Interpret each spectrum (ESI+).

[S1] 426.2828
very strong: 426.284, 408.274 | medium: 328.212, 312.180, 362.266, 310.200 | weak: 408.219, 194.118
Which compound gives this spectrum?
Formula C23H39NO6 ([M+H]+), rings plus double bonds: 5. No structure assigned. Retention 5.4 min.
Assigned peaks: 312.180: C16H26NO5+ (C7H14O lost); 328.212: C17H30NO5+ (C6H10O lost); 408.274: C23H38NO5+ (H2O lost); 426.284: precursor

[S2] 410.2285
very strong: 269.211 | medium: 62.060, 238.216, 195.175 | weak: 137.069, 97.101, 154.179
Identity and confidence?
LPE 13:1, C18H36NO7P, [M+H]+; lysophosphatidylethanolamine by its class-specific fragments. Retention 5.7 min.
Assigned peaks: 62.060: C2H8NO+; 195.175: C13H23O+; 238.216: C15H28NO+ (C3H9O6P lost); 269.211: C16H29O3+ (C2H8NO4P lost)

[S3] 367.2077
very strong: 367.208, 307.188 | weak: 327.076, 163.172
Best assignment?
The ion is C18H32NaO6+. Confidence 0.98. Retention 5.8 min.
Assigned peaks: 307.188: C16H28NaO4+ (C2H4O2 lost); 367.208: precursor

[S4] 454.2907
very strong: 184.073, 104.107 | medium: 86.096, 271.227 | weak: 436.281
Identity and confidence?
[M+H]+ of LPC 13:0, C21H44NO7P (rule-based lipid annotation). Retention 5.8 min.
Assigned peaks: 86.096: C5H12N+; 104.107: C5H14NO+; 184.073: C5H15NO4P+; 271.227: C16H31O3+ (C5H14NO4P lost); 436.281: C21H43NO6P+ (H2O lost)

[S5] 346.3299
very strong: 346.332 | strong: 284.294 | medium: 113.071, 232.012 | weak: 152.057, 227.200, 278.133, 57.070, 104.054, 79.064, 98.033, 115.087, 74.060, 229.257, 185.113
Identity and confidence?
The ion is C20H44NO3+. Confidence 0.92. Retention 6.0 min.
Assigned peaks: 57.070: C4H9+; 74.060: C3H8NO+; 284.294: C18H38NO+ (C2H6O2 lost); 346.332: precursor

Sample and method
Sample origin: Equus quagga boehmi
Instrument: Q Exactive
Extract: 50% methanol
Material: feces
Method: LC-MS/MS, Q Exactive, DDA
Title: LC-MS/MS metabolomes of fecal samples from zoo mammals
Tags: Feces
Accession: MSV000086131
